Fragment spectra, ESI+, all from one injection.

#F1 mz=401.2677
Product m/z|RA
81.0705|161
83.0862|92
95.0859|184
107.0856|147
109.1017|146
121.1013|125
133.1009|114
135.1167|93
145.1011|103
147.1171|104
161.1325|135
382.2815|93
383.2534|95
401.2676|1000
Ion formula C25H37O4+; adduct and structure open. Estimated probability 0.92. Eluted at 322 s.
Assigned peaks: m/z 401.2676 C25H37O4+ precursor | m/z 161.1325 C12H17+ | m/z 147.1171 C11H15+ | m/z 145.1011 C11H13+ | m/z 135.1167 C10H15+ | m/z 133.1009 C10H13+ | m/z 121.1013 C9H13+ | m/z 109.1017 C8H13+ | m/z 107.0856 C8H11+ | m/z 95.0859 C7H11+ | m/z 83.0862 C6H11+ | m/z 81.0705 C6H9+

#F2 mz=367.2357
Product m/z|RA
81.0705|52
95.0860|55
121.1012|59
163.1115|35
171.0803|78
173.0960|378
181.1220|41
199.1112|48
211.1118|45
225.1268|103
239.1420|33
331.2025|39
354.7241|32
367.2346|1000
Likely formula C21H32N2O2 ([M+Na]+, ion C21H32N2NaO2+). This ion alone may not settle the call. Estimated probability 0.92. Eluted at 353 s.
Assigned peaks: m/z 367.2346 C21H32N2NaO2+ precursor | m/z 239.1420 C15H20NaO+ | m/z 225.1268 C16H17O+ | m/z 211.1118 C15H15O+ | m/z 199.1112 C14H15O+ | m/z 181.1220 C11H17O2+ | m/z 173.0960 C12H13O+ | m/z 171.0803 C12H11O+ | m/z 163.1115 C11H15O+ | m/z 121.1012 C9H13+ | m/z 95.0860 C7H11+ | m/z 81.0705 C6H9+

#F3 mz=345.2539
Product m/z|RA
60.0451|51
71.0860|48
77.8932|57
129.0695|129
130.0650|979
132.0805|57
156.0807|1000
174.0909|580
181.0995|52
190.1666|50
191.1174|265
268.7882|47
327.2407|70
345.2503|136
Likely formula C21H32N2O2 ([M+H]+, ion C21H33N2O2+). Likely class: Indoles and derivatives. Estimated probability 0.98. Eluted at 353 s.
Assigned peaks: m/z 345.2503 C21H33N2O2+ precursor | m/z 191.1174 C11H15N2O+ | m/z 174.0909 C11H12NO+ | m/z 156.0807 C11H10N+ | m/z 132.0805 C9H10N+ | m/z 130.0650 C9H8N+ | m/z 129.0695 C10H9+ | m/z 71.0860 C5H11+ | m/z 60.0451 C2H6NO+
Candidates for C21H32N2O2 [M+H]+, with the chance of each: CCCCCCCCCC(=O)NC(CO)Cc1c[nH]c2ccccc12 (in silico) (21%) | something else (79%)

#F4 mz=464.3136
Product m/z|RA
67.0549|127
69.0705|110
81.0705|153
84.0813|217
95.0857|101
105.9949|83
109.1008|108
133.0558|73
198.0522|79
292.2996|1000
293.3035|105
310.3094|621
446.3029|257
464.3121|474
Lipid LPE O-18:2 (C23H46NO6P, [M+H]+); chains and positions are not fixed. Estimated probability 0.94. Eluted at 391 s.
Assigned peaks: m/z 464.3121 C23H47NO6P+ precursor | m/z 446.3029 C23H45NO5P+ (loss of H2O) | m/z 292.2996 C20H38N+ | m/z 198.0522 C5H13NO5P+ | m/z 109.1008 C8H13+ | m/z 95.0857 C7H11+ | m/z 84.0813 C5H10N+ | m/z 81.0705 C6H9+ | m/z 69.0705 C5H9+ | m/z 67.0549 C5H7+

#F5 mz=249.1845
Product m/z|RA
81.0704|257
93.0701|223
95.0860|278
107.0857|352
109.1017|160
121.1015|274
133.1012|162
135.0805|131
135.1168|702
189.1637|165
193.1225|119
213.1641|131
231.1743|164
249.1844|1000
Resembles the [M+H-H2O]+ spectrum of FA 18:3;O (m/z 277.2162); the precursor differs by -C2H4. That gives C16H25O2+. The formula is firmer than the structure. Eluted at 406 s.
Assigned peaks: m/z 249.1844 C16H25O2+ precursor | m/z 231.1743 C16H23O+ (loss of H2O) | m/z 213.1641 C16H21+ (loss of 2 H2O) | m/z 193.1225 C12H17O2+ (loss of C4H8) | m/z 189.1637 C14H21+ (loss of C2H4O2) | m/z 135.1168 C10H15+ | m/z 135.0805 C9H11O+ | m/z 133.1012 C10H13+ | m/z 121.1015 C9H13+ | m/z 109.1017 C8H13+ | m/z 107.0857 C8H11+ | m/z 95.0860 C7H11+ | m/z 93.0701 C7H9+ | m/z 81.0704 C6H9+

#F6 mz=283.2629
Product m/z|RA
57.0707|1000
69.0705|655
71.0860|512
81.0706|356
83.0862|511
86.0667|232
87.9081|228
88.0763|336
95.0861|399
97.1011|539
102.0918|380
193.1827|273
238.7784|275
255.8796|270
Ion formula C18H35O2+; adduct and structure open. Estimated probability 0.99. Eluted at 499 s.
Assigned peaks: m/z 97.1011 C7H13+ | m/z 95.0861 C7H11+ | m/z 83.0862 C6H11+ | m/z 81.0706 C6H9+ | m/z 71.0860 C5H11+ | m/z 69.0705 C5H9+ | m/z 57.0707 C4H9+

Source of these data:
Organism: Rattus norvegicus
Mass spectrometer: Q Exactive
This injection: strain: Sprague Dawley; method: C18 reverse phase, positive mode, Q Exactive; extract: methanol-water methanol-water (1:1); treatment: prebiotic diet (GOS and polydextrose); sleep: sleep deprivation; time: time point 4; material: feces; latitude and longitude as deposited: 42.06 N, 87.67 W
Project: ONR Primary - Stool and Plasma
